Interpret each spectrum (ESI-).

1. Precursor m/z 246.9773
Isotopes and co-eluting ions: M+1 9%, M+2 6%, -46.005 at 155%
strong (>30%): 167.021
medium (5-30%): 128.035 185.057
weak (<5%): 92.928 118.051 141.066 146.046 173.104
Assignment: The ion is C5H3N4O6S-. (p = 0.99). It comes off at 44 s. Energy setting: 30.

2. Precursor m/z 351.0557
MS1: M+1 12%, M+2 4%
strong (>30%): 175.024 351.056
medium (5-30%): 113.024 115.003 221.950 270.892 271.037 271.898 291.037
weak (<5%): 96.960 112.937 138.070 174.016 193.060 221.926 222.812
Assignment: Fragment formulas: 175.024 C6H7O6-, 115.003 C4H3O4-, 113.024 C5H5O3-. The ion is C12H15O12-. (p = 0.94). It comes off at 53 s. Energy setting: 30.

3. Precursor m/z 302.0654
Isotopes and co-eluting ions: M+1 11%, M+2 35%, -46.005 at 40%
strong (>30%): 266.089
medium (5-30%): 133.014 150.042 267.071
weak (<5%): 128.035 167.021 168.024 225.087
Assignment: Fragment formulas: 266.089 C10H12N5O4-, 150.042 C5H4N5O-. The ion is C10H13ClN5O4-. Class: Purine nucleosides. (p = 1.00). It comes off at 42 s. Energy setting: 30.

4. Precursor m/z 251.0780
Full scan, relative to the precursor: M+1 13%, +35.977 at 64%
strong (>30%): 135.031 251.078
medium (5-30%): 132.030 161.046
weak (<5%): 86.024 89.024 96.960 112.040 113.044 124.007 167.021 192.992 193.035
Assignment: Assigned ions: 135.031 C5H3N4O-, 132.030 C4H6NO4-. The ion is C10H11N4O4-. Class: Purine nucleosides. (p = 1.00). It comes off at 43 s. Energy setting: 30.

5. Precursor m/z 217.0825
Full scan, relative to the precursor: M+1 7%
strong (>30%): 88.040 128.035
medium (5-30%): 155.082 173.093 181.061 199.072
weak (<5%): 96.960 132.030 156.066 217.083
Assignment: Neutral losses: H2O (water) to 199.072, H4O2 (two waters) to 181.061, C5H7NO3 (pyroglutamic acid) to 88.040. [M-H]-, C8H14N2O5, CC(NC(=O)CCC(N)C(=O)O)C(=O)O, Gamma-Glutamylalanine [level 2]. (Organic acids and derivatives > Carboxylic acids and derivatives). It comes off at 42 s. Energy setting: 30.

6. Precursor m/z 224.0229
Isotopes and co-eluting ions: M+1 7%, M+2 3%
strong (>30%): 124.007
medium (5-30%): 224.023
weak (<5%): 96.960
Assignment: C6H10NO6S-; most likely C6H11NO6S as [M-H]-. No structure assigned. Class: Fatty Acyls. (p = 0.99). It comes off at 55 s. Energy setting: 30.
Candidates for C6H11NO6S [M-H]-, with the chance of each: succinoyltaurine, O=C(O)CCC(=O)NCCS(=O)(=O)O (0.07); O=CC(O)CC(=O)NCCS(=O)(=O)O (in silico) (0.07); something else (0.86)

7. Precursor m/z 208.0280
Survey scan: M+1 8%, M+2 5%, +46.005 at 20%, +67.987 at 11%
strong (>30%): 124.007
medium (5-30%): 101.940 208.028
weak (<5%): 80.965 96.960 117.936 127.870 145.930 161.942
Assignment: C6H10NO5S-; most likely C6H11NO5S as [M-H]-. No structure assigned. (p = 0.99). It comes off at 55 s. Energy setting: 30.

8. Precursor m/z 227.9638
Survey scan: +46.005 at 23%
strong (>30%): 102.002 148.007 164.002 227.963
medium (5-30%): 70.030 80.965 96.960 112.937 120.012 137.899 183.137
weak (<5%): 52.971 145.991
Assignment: Fragments: 164.002 C4H6NO4S-, 148.007 C4H6NO3S-, 120.012 C3H6NO2S-, 112.937 HO3S2-, 102.002 C3H4NOS-, 70.030 C3H4NO-. C4H6NO6S2-; most likely C4H7NO6S2 as [M-H]-. No structure assigned. Class: Carboxylic acids and derivatives. (p = 0.99). It comes off at 56 s. Energy setting: 30.
Candidates for C4H7NO6S2 [M-H]-, with the chance of each: O=CNC(CSS(=O)(=O)O)C(=O)O (in silico) (0.13); something else (0.87)

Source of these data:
Sample origin: Mus musculus
Acquired on: Thermo Orbitrap Exploris 120
Sample metadata: material: ileal contents; treatment: saline control (gavage); strain: C57BL/6J; extract: 80% methanol-water; time: 8 weeks; dose: 0 mg/kg
Dataset: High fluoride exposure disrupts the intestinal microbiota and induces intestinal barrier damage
